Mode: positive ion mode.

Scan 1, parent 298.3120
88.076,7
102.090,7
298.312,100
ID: C19H40NO+; most likely C19H39NO as [M+H]+. No structure assigned. tR 8.9 min.
Chance of each structure for C19H39NO [M+H]+: nonadecanamide, CCCCCCCCCCCCCCCCCCC(N)=O: 0.11; N-methyloctadecanamide, CCCCCCCCCCCCCCCCCC(=O)NC: 0.09; other: 0.80
Annotated peaks: 88.076 C4H10NO+; 102.090 C5H12NO+ (loss of C14H28); 298.312 C19H40NO+ precursor

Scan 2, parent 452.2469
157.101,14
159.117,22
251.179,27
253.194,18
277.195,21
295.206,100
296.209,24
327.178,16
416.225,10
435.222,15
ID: C24H38NO5S+; most likely C24H37NO5S as [M+H]+. No structure assigned. tR 4.5 min.
Annotated peaks: 157.101 C12H13+; 159.117 C12H15+; 251.179 C19H23+; 253.194 C19H25+ (loss of C5H13NO5S); 327.178 C21H27OS+ (loss of C3H11NO4); 416.225 C24H34NO3S+ (loss of 2 H2O); 435.222 C24H35O5S+ (loss of NH3)

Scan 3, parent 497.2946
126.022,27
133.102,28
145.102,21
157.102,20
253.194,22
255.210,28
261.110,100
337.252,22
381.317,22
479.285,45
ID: Ion formula C27H45O6S+; adduct and structure open. Class: Steroids and steroid derivatives. tR 4.4 min.
Annotated peaks: 133.102 C10H13+; 145.102 C11H13+; 157.102 C12H13+; 253.194 C19H25+; 255.210 C19H27+; 261.110 C15H17O4+; 381.317 C24H45OS+ (loss of C3O5); 479.285 C27H43O5S+ (loss of H2O)

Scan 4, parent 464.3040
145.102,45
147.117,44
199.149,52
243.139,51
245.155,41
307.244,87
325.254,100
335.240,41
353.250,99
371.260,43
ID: C26H42NO6+; most likely C26H41NO6 as [M+H]+. No structure assigned. Class: Steroids and steroid derivatives. tR 4.2 min.
Chance of each structure for C26H41NO6 [M+H]+: CC(CCC(=O)NCC(=O)O)C1CCC2C3C(O)CC4CC(O)CCC4(C)C3CC(=O)C12C (in silico): 0.17; other: 0.83
Annotated peaks: 145.102 C11H13+; 147.117 C11H15+; 199.149 C15H19+; 243.139 C16H19O2+; 245.155 C16H21O2+; 325.254 C23H33O+ (loss of C3H9NO5); 353.250 C24H33O2+ (loss of C2H9NO4); 371.260 C24H35O3+ (loss of C2H7NO3)

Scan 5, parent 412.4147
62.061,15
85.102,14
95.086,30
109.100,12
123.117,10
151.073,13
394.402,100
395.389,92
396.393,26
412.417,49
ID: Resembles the [M+H]+ spectrum of Arachidoyl Ethanolamide (CCCCCCCCCCCCCCCCCCCC(=O)NCCO, m/z 356.3523); the precursor differs by +C4H8. (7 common, 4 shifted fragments) Formula C26H53NO2, [M+H]+. Likely change: C4H8 more (longer chain). The formula is firmer than the structure. tR 10.1 min.
Annotated peaks: 85.102 C6H13+; 95.086 C7H11+; 109.100 C8H13+; 123.117 C9H15+; 394.402 C26H52NO+ (loss of H2O); 395.389 C26H51O2+ (loss of NH3); 412.417 C26H54NO2+ precursor

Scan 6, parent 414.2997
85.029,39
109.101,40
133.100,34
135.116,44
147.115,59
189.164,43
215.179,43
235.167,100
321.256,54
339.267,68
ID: Ion formula C26H40NO3+; adduct and structure open. Class: Steroids and steroid derivatives. tR 4.7 min.
Annotated peaks: 85.029 C4H5O2+; 109.101 C8H13+; 133.100 C10H13+; 135.116 C10H15+; 147.115 C11H15+; 189.164 C14H21+; 215.179 C16H23+ (loss of C10H17NO3); 235.167 C15H23O2+ (loss of C11H17NO); 321.256 C24H33+ (loss of C2H7NO3); 339.267 C24H35O+ (loss of C2H5NO2)

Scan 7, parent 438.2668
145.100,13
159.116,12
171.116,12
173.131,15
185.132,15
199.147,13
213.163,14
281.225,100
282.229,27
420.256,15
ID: C24H40NO4S+; most likely C24H39NO4S as [M+H]+. No structure assigned. Class: Steroids and steroid derivatives. tR 4.7 min.
Annotated peaks: 145.100 C11H13+; 159.116 C12H15+; 171.116 C13H15+; 173.131 C13H17+; 185.132 C14H17+; 199.147 C15H19+; 213.163 C16H21+; 281.225 C21H29+ (loss of C3H11NO4S); 420.256 C24H38NO3S+ (loss of H2O)

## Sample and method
Sample origin: Homo sapiens
Instrument: maXis
Preparation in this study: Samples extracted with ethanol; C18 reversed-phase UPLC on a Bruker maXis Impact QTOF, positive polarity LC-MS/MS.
Method: C18 RP-UPLC maXis Impact positive mode
Material: feces
Clinical group: healthy late preterm infant
